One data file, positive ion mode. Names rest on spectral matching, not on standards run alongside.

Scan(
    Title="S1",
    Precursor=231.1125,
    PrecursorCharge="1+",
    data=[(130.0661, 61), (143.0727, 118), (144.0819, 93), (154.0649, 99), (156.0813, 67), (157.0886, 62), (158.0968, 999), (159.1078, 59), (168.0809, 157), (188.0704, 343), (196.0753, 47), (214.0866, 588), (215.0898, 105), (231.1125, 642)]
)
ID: Main product ions: 214.0866 C13H12NO2+, 158.0968 C11H12N+. C13H14N2O2, seen as [M+H]+. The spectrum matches Tetrahydroharman-3-carboxylic acid, CC1NC(C(=O)O)Cc2c1[nH]c1ccccc21 (MSI level 2). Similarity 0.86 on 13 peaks. Eluted at 1.7 min.

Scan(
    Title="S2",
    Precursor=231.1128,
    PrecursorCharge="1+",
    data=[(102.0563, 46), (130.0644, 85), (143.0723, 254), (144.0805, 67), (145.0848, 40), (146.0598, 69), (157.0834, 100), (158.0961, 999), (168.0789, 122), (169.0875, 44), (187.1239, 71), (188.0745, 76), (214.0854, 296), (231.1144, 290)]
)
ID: Losses: H3N (ammonia) to 214.0854, CO2 (carbon dioxide) to 187.1239. Marker ions: 130.0644 indolylmethyl (quinolinium). C13H14N2O2, [M+H]+: Tetrahydroharman-3-carboxylic acid or an isomer (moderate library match). CC1NC(C(=O)O)Cc2c1[nH]c1ccccc21. Eluted at 2.2 min.

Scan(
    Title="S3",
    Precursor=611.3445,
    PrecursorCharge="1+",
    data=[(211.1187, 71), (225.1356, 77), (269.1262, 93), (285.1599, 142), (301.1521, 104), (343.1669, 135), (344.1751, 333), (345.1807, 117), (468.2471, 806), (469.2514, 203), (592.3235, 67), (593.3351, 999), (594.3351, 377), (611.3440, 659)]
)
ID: Fragment formulas: 593.3351 C33H45N4O6+, 468.2471 C26H34N3O5+, 344.1751 C22H22N3O+, 285.1599 C17H21N2O2+. C33H47N4O7+; most likely C33H46N4O7 as [M+H]+. No structure assigned. Class: Tetrapyrroles and derivatives. (p = 0.95). Eluted at 2.8 min.

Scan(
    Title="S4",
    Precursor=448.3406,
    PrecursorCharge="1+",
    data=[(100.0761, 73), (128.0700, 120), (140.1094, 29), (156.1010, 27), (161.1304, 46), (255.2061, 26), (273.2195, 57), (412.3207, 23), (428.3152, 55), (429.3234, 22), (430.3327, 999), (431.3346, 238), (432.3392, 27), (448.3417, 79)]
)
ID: Peaks explained: 430.3327 C27H44NO3+, 128.0700 C6H10NO2+, 100.0761 C5H10NO+. Ion formula C27H46NO4+; adduct and structure open. (p = 1.00). Eluted at 2.8 min.

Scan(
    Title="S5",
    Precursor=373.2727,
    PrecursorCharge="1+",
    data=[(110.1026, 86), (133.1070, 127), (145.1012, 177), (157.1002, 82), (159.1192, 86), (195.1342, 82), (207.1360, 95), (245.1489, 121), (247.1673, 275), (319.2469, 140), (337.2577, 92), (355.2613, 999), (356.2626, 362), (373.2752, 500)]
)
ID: Peaks explained: 355.2613 C24H35O2+, 247.1673 C16H23O2+. Ion formula C24H37O3+; adduct and structure open. (p = 0.98). Eluted at 3.2 min.

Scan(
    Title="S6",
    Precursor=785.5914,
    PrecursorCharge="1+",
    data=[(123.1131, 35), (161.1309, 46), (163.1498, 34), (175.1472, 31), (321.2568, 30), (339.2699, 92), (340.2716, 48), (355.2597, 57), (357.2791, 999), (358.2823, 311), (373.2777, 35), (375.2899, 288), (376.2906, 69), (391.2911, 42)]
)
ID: Fragments: 375.2899 C24H39O3+, 357.2791 C24H37O2+, 339.2699 C24H35O+. Ion formula C48H81O8+; adduct and structure open. Class: Steroids and steroid derivatives. (p = 1.00). Eluted at 3.9 min.
Ranked candidates for C24H40O4 [2M+H]+: ChenoDeoxyCholic acid, CC(CCC(=O)O)C1CCC2C3C(O)CC4CC(O)CCC4(C)C3CCC12C: 0.30; Hyodeoxycholic acid, CC(CCC(=O)O)C1CCC2C3CC(O)C4CC(O)CCC4(C)C3CCC12C: 0.06; none of these: 0.64

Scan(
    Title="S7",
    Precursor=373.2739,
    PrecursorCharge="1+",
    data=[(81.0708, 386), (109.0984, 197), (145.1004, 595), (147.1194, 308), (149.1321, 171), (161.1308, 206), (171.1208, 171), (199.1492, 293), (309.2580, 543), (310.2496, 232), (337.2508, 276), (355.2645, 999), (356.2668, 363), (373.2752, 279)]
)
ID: Ion formula C24H37O3+; adduct and structure open. Class: Steroids and steroid derivatives. (p = 0.99). Eluted at 3.9 min.
Ranked candidates: 12-Ketolithocholic acid, CC(CCC(=O)O)C1CCC2C3CCC4CC(O)CCC4(C)C3CC(=O)C12C as [M+H-H2O]+: 0.12; CC(CCC(=O)O)C1CCC2C3=CCC4CCCCC4(C)C3CC(=O)C21C as [M+H]+ (in silico): 0.04; none of these: 0.84

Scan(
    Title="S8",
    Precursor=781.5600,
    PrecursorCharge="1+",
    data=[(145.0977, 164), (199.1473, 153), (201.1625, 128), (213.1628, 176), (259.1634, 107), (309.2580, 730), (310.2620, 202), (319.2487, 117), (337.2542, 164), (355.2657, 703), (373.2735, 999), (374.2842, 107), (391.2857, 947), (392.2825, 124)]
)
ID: Assigned ions: 391.2857 C24H39O4+, 373.2735 C24H37O3+, 309.2580 C23H33+, 213.1628 C16H21+. Ion formula C48H77O8+; adduct and structure open. (p = 1.00). Eluted at 3.9 min.
